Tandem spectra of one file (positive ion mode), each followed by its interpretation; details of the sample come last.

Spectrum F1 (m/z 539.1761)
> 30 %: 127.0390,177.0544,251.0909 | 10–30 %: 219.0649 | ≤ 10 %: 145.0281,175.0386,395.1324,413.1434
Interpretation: Ion formula C25H31O13+; adduct and structure open. Elutes at 275 s.
Assigned peaks: 145.0281 = C9H5O2+; 177.0544 = C10H9O3+; 219.0649 = C12H11O4+; 251.0909 = C13H15O5+; 413.1434 = C19H25O10+ (C6H6O3 lost)

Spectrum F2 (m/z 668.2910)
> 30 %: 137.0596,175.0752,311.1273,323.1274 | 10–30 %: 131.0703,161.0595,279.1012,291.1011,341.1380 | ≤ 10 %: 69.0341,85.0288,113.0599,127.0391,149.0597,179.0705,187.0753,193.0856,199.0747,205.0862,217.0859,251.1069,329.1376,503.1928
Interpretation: Ion C32H46NO14+, likely [M+NH4]+ of C32H42O14; structure open. Likely class: 2-arylbenzofuran flavonoids. Elutes at 276 s.
Assigned peaks: 69.0341 = C4H5O+; 113.0599 = C6H9O2+; 131.0703 = C6H11O3+; 137.0596 = C8H9O2+; 161.0595 = C10H9O2+; 175.0752 = C11H11O2+; 187.0753 = C12H11O2+; 199.0747 = C13H11O2+; 251.1069 = C17H15O2+; 279.1012 = C18H15O3+; 291.1011 = C19H15O3+; 311.1273 = C19H19O4+; 323.1274 = C20H19O4+; 341.1380 = C20H21O5+

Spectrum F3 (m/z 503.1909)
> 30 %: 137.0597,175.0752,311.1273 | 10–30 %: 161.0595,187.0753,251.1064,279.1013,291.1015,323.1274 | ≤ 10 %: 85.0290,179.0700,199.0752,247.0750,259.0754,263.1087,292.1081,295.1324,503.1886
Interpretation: Ion formula C26H31O10+; adduct and structure open. Elutes at 276 s.
Assigned peaks: 85.0290 = C4H5O2+; 137.0597 = C8H9O2+; 161.0595 = C10H9O2+; 175.0752 = C11H11O2+; 187.0753 = C12H11O2+; 199.0752 = C13H11O2+; 251.1064 = C17H15O2+; 279.1013 = C18H15O3+; 291.1015 = C19H15O3+; 311.1273 = C19H19O4+ (C7H12O6 lost); 323.1274 = C20H19O4+ (C6H12O6 lost); 503.1886 = C26H31O10+ precursor

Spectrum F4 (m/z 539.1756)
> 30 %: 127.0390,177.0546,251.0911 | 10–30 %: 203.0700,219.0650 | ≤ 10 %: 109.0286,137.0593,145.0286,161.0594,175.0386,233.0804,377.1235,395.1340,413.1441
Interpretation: Ion formula C25H31O13+; adduct and structure open. Elutes at 276 s.
Assigned peaks: 177.0546 = C10H9O3+; 203.0700 = C12H11O3+; 219.0650 = C12H11O4+; 233.0804 = C13H13O4+; 251.0911 = C13H15O5+; 413.1441 = C19H25O10+ (C6H6O3 lost)

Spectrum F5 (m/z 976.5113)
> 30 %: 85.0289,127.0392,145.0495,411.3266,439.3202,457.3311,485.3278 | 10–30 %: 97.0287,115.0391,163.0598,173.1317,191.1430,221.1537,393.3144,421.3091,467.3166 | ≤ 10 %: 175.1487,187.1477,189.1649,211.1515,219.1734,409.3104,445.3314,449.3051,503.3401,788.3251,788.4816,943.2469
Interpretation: Ion formula C47H78NO20+; adduct and structure open. Likely class: Prenol lipids. Elutes at 277 s.
Assigned peaks: 85.0289 = C4H5O2+; 97.0287 = C5H5O2+; 115.0391 = C5H7O3+; 145.0495 = C6H9O4+; 163.0598 = C6H11O5+; 173.1317 = C13H17+; 175.1487 = C13H19+; 187.1477 = C14H19+; 191.1430 = C13H19O+; 219.1734 = C15H23O+; 221.1537 = C14H21O2+; 393.3144 = C28H41O+; 409.3104 = C28H41O2+; 411.3266 = C28H43O2+; 421.3091 = C29H41O2+; 439.3202 = C29H43O3+; 445.3314 = C28H45O4+; 449.3051 = C30H41O3+; 457.3311 = C29H45O4+; 467.3166 = C30H43O4+; 485.3278 = C33H43NO2+•

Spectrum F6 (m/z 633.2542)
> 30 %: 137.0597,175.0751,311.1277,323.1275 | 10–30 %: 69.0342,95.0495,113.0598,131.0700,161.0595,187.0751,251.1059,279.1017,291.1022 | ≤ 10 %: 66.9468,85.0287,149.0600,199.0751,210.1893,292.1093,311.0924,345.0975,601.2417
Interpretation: Ion formula C32H41O13+; adduct and structure open. Elutes at 277 s.
Assigned peaks: 69.0342 = C4H5O+; 85.0287 = C4H5O2+; 95.0495 = C6H7O+; 113.0598 = C6H9O2+; 131.0700 = C6H11O3+; 137.0597 = C8H9O2+; 161.0595 = C10H9O2+; 175.0751 = C11H11O2+; 187.0751 = C12H11O2+; 199.0751 = C13H11O2+; 251.1059 = C17H15O2+; 279.1017 = C18H15O3+; 291.1022 = C19H15O3+; 311.1277 = C19H19O4+; 323.1275 = C20H19O4+; 345.0975 = C18H17O7+

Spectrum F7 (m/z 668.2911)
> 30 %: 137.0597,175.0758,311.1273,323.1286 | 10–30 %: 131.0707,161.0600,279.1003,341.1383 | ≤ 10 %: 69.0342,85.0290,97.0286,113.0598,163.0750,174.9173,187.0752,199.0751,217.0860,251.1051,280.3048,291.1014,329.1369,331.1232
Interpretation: Ion C32H46NO14+, likely [M+NH4]+ of C32H42O14; structure open. Elutes at 278 s.
Assigned peaks: 69.0342 = C4H5O+; 85.0290 = C4H5O2+; 113.0598 = C6H9O2+; 131.0707 = C6H11O3+; 137.0597 = C8H9O2+; 161.0600 = C10H9O2+; 163.0750 = C10H11O2+; 175.0758 = C11H11O2+; 187.0752 = C12H11O2+; 199.0751 = C13H11O2+; 217.0860 = C13H13O3+; 291.1014 = C19H15O3+; 311.1273 = C19H19O4+; 323.1286 = C20H19O4+; 341.1383 = C20H21O5+

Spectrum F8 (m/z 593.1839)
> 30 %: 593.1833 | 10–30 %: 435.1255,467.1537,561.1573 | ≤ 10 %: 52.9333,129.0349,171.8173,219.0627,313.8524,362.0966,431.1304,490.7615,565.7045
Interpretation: Ion C26H34NaO14+, likely [M+Na]+ of C26H34O14; structure open. Elutes at 278 s.
Assigned peaks: 219.0627 = C10H12NaO4+; 362.0966 = C16H19NaO8+•; 431.1304 = C20H24NaO9+ (C6H10O5 lost); 435.1255 = C19H24NaO10+ (C7H10O4 lost); 561.1573 = C25H30NaO13+ (CH4O lost); 593.1833 = C26H34NaO14+ precursor

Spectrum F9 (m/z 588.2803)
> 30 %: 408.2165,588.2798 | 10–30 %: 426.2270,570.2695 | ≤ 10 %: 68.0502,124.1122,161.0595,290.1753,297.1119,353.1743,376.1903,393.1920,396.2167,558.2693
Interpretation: Ion formula C31H42NO10+; adduct and structure open. Elutes at 278 s.
Assigned peaks: 124.1122 = C8H14N+; 297.1119 = C18H17O4+; 376.1903 = C24H26NO3+; 396.2167 = C24H30NO4+ (C7H12O6 lost); 408.2165 = C25H30NO4+ (C6H12O6 lost); 426.2270 = C25H32NO5+ (C6H10O5 lost); 558.2693 = C30H40NO9+ (CH2O lost); 570.2695 = C31H40NO9+ (H2O lost); 588.2798 = C31H42NO10+ precursor

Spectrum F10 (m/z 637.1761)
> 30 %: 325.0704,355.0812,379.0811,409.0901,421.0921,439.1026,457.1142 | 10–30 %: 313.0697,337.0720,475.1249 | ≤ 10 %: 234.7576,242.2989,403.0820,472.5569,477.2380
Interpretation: Ion C29H33O16+, likely [M+H]+ of C29H32O16; structure open. Elutes at 279 s.
Assigned peaks: 313.0697 = C17H13O6+; 325.0704 = C18H13O6+; 355.0812 = C19H15O7+; 379.0811 = C21H15O7+; 439.1026 = C23H19O9+ (C6H14O7 lost); 457.1142 = C23H21O10+ (C6H12O6 lost); 475.1249 = C23H23O11+ (C6H10O5 lost)

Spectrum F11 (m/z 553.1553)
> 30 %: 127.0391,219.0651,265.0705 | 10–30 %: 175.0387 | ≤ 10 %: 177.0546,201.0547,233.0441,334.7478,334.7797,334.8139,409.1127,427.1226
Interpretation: Ion C25H29O14+, likely [M+H]+ of C25H28O14; structure open. Elutes at 279 s.
Assigned peaks: 175.0387 = C10H7O3+; 177.0546 = C10H9O3+; 201.0547 = C12H9O3+; 219.0651 = C12H11O4+; 233.0441 = C12H9O5+; 265.0705 = C13H13O6+

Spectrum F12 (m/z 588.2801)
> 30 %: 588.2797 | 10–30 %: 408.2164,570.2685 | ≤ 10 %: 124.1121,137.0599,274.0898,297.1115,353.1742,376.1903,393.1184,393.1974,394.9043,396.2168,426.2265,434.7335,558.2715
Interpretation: Ion C31H42NO10+, likely [M+H]+ of C31H41NO10; structure open. Elutes at 280 s.
Assigned peaks: 124.1121 = C8H14N+; 297.1115 = C18H17O4+; 376.1903 = C24H26NO3+; 393.1184 = C19H21O9+ (C12H21NO lost); 396.2168 = C24H30NO4+ (C7H12O6 lost); 408.2164 = C25H30NO4+ (C6H12O6 lost); 426.2265 = C25H32NO5+ (C6H10O5 lost); 570.2685 = C31H40NO9+ (H2O lost); 588.2797 = C31H42NO10+ precursor

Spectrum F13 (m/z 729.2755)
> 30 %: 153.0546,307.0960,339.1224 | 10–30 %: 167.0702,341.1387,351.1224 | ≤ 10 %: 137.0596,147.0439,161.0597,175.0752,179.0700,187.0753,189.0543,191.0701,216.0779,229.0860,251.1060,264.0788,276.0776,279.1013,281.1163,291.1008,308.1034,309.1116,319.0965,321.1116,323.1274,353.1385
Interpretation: Ion formula C37H45O15+; adduct and structure open. Elutes at 280 s.
Assigned peaks: 153.0546 = C8H9O3+; 161.0597 = C10H9O2+; 167.0702 = C9H11O3+; 175.0752 = C11H11O2+; 187.0753 = C12H11O2+; 229.0860 = C14H13O3+; 251.1060 = C17H15O2+; 279.1013 = C18H15O3+; 307.0960 = C19H15O4+; 309.1116 = C19H17O4+; 319.0965 = C20H15O4+; 321.1116 = C20H17O4+; 323.1274 = C20H19O4+; 339.1224 = C20H19O5+; 341.1387 = C20H21O5+; 351.1224 = C21H19O5+; 353.1385 = C21H21O5+

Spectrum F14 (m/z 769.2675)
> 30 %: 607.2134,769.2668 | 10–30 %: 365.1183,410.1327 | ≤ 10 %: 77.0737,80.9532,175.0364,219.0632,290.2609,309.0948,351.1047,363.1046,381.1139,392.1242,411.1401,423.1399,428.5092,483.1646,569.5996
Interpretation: Ion C37H46NaO16+, likely [M+Na]+ of C37H46O16; structure open. Elutes at 280 s.
Structure candidates for C37H46O16 [M+Na]+, most likely first: COc1cc(C2OCC3C(c4cc(OC)c(OC(CO)C(O)c5ccc(OC6OC(CO)C(O)C(O)C6O)c(OC)c5)c(OC)c4)OCC23)ccc1O (in silico) (0.14); COc1cc(C2OC(c3cc(OC)c(OC(CO)C(O)c4ccc(OC5OC(CO)C(O)C(O)C5O)c(OC)c4)c(OC)c3)C3COCC23)ccc1O (0.04); something else (0.82)
Assigned peaks: 175.0364 = C8H8NaO3+; 219.0632 = C10H12NaO4+; 309.0948 = C13H18NaO7+; 351.1047 = C15H20NaO8+; 363.1046 = C16H20NaO8+; 410.1327 = C21H23NaO7+•; 483.1646 = C26H27O9+; 607.2134 = C31H36NaO11+ (C6H10O5 lost); 769.2668 = C37H46NaO16+ precursor

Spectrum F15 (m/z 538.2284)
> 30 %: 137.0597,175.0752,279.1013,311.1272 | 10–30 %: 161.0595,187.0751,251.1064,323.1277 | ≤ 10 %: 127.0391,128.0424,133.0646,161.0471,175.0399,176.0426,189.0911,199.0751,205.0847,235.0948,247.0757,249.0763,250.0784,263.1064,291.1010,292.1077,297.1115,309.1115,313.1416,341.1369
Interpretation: C26H32O11, [M+NH4]+: Dehydrodiconiferyl alcohol 4-O-beta-D-glucopyranoside or an isomer (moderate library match). COc1cc(C2Oc3c(OC)cc(C=CCO)cc3C2CO)ccc1OC1OC(CO)C(O)C(O)C1O. Elutes at 280 s.
Assigned peaks: 133.0646 = C9H9O+; 137.0597 = C8H9O2+; 161.0595 = C10H9O2+; 175.0752 = C11H11O2+; 187.0751 = C12H11O2+; 199.0751 = C13H11O2+; 247.0757 = C17H11O2+; 251.1064 = C17H15O2+; 279.1013 = C18H15O3+; 291.1010 = C19H15O3+; 311.1272 = C19H19O4+

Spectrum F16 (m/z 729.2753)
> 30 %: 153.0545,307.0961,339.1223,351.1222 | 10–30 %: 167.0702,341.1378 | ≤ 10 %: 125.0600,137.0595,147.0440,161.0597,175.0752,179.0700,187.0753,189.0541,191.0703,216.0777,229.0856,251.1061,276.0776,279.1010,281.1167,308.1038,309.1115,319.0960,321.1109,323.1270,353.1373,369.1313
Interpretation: Ion formula C37H45O15+; adduct and structure open. Elutes at 281 s.
Assigned peaks: 153.0545 = C8H9O3+; 161.0597 = C10H9O2+; 167.0702 = C9H11O3+; 175.0752 = C11H11O2+; 187.0753 = C12H11O2+; 191.0703 = C11H11O3+; 229.0856 = C14H13O3+; 279.1010 = C18H15O3+; 307.0961 = C19H15O4+; 309.1115 = C19H17O4+; 319.0960 = C20H15O4+; 323.1270 = C20H19O4+; 339.1223 = C20H19O5+; 341.1378 = C20H21O5+; 351.1222 = C21H19O5+; 353.1373 = C21H21O5+

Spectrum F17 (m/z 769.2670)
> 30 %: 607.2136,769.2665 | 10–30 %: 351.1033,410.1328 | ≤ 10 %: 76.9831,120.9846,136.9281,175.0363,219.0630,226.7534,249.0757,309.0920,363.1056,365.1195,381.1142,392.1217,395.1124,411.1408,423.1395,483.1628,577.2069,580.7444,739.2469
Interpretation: Ion C37H46NaO16+, likely [M+Na]+ of C37H46O16; structure open. Elutes at 281 s.
Structure candidates for C37H46O16 [M+Na]+, most likely first: COc1cc(C2OCC3C(c4cc(OC)c(OC(CO)C(O)c5ccc(OC6OC(CO)C(O)C(O)C6O)c(OC)c5)c(OC)c4)OCC23)ccc1O (in silico) (0.14); COc1cc(C2OC(c3cc(OC)c(OC(CO)C(O)c4ccc(OC5OC(CO)C(O)C(O)C5O)c(OC)c4)c(OC)c3)C3COCC23)ccc1O (0.04); something else (0.82)
Assigned peaks: 175.0363 = C8H8NaO3+; 219.0630 = C10H12NaO4+; 249.0757 = C13H13O5+; 363.1056 = C16H20NaO8+; 395.1124 = C22H19O7+; 410.1328 = C21H23NaO7+•; 411.1408 = C21H24NaO7+; 483.1628 = C24H28NaO9+; 577.2069 = C32H33O10+ (C5H13NaO6 lost); 607.2136 = C31H36NaO11+ (C6H10O5 lost); 769.2665 = C37H46NaO16+ precursor

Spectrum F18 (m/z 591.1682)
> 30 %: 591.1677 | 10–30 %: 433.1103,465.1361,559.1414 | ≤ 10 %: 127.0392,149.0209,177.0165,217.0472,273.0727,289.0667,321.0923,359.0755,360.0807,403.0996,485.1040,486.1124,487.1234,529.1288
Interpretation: Ion C26H32NaO14+, likely [M+Na]+ of C26H32O14; structure open. Elutes at 281 s.
Assigned peaks: 217.0472 = C10H10NaO4+; 360.0807 = C16H17NaO8+•; 403.0996 = C18H20NaO9+ (C8H12O5 lost); 433.1103 = C19H22NaO10+ (C7H10O4 lost); 465.1361 = C20H26NaO11+ (C6H6O3 lost); 485.1040 = C22H22NaO11+ (C4H10O3 lost); 486.1124 = C22H23NaO11+•; 559.1414 = C25H28NaO13+ (CH4O lost); 591.1677 = C26H32NaO14+ precursor

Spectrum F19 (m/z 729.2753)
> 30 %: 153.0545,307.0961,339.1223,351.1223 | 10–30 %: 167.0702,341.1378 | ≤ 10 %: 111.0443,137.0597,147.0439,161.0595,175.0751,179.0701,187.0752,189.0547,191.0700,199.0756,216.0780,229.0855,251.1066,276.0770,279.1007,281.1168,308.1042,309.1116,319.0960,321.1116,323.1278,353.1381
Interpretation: Ion formula C37H45O15+; adduct and structure open. Elutes at 282 s.
Assigned peaks: 153.0545 = C8H9O3+; 167.0702 = C9H11O3+; 175.0751 = C11H11O2+; 187.0752 = C12H11O2+; 229.0855 = C14H13O3+; 279.1007 = C18H15O3+; 307.0961 = C19H15O4+; 309.1116 = C19H17O4+; 319.0960 = C20H15O4+; 321.1116 = C20H17O4+; 323.1278 = C20H19O4+; 339.1223 = C20H19O5+; 341.1378 = C20H21O5+; 351.1223 = C21H19O5+; 353.1381 = C21H21O5+

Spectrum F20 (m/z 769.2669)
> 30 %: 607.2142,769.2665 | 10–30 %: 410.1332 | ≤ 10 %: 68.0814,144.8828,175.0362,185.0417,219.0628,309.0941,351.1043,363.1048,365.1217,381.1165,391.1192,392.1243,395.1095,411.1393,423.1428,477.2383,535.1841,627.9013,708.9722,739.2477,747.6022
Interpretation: Ion C37H46NaO16+, likely [M+Na]+ of C37H46O16; structure open. Elutes at 282 s.
Structure candidates for C37H46O16 [M+Na]+, most likely first: COc1cc(C2OCC3C(c4cc(OC)c(OC(CO)C(O)c5ccc(OC6OC(CO)C(O)C(O)C6O)c(OC)c5)c(OC)c4)OCC23)ccc1O (in silico) (0.14); COc1cc(C2OC(c3cc(OC)c(OC(CO)C(O)c4ccc(OC5OC(CO)C(O)C(O)C5O)c(OC)c4)c(OC)c3)C3COCC23)ccc1O (0.04); something else (0.82)
Assigned peaks: 175.0362 = C8H8NaO3+; 219.0628 = C10H12NaO4+; 309.0941 = C13H18NaO7+; 351.1043 = C15H20NaO8+; 363.1048 = C16H20NaO8+; 365.1217 = C16H22NaO8+; 381.1165 = C16H22NaO9+; 410.1332 = C21H23NaO7+•; 423.1428 = C24H23O7+; 607.2142 = C31H36NaO11+ (C6H10O5 lost); 769.2665 = C37H46NaO16+ precursor

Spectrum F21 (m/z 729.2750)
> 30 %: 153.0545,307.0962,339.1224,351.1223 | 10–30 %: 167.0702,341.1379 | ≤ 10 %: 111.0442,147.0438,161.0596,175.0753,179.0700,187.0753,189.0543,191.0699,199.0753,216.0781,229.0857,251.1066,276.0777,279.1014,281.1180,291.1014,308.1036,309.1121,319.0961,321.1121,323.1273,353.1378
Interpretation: Ion formula C37H45O15+; adduct and structure open. Elutes at 283 s.
Assigned peaks: 153.0545 = C8H9O3+; 161.0596 = C10H9O2+; 167.0702 = C9H11O3+; 175.0753 = C11H11O2+; 179.0700 = C10H11O3+; 187.0753 = C12H11O2+; 229.0857 = C14H13O3+; 251.1066 = C17H15O2+; 279.1014 = C18H15O3+; 307.0962 = C19H15O4+; 309.1121 = C19H17O4+; 319.0961 = C20H15O4+; 321.1121 = C20H17O4+; 323.1273 = C20H19O4+; 339.1224 = C20H19O5+; 341.1379 = C20H21O5+; 351.1223 = C21H19O5+; 353.1378 = C21H21O5+

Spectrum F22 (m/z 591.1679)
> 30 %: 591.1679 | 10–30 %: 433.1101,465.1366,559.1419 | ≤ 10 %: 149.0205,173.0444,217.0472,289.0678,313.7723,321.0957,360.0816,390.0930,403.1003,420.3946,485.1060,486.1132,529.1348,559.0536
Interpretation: Ion C26H32NaO14+, likely [M+Na]+ of C26H32O14; structure open. Elutes at 284 s.
Assigned peaks: 217.0472 = C10H10NaO4+; 289.0678 = C13H14NaO6+; 360.0816 = C16H17NaO8+•; 403.1003 = C18H20NaO9+ (C8H12O5 lost); 433.1101 = C19H22NaO10+ (C7H10O4 lost); 465.1366 = C20H26NaO11+ (C6H6O3 lost); 485.1060 = C22H22NaO11+ (C4H10O3 lost); 486.1132 = C22H23NaO11+•; 559.1419 = C25H28NaO13+ (CH4O lost); 591.1679 = C26H32NaO14+ precursor

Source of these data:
Source: Saponaria officinalis
Mass spectrometer: Orbitrap Fusion
Run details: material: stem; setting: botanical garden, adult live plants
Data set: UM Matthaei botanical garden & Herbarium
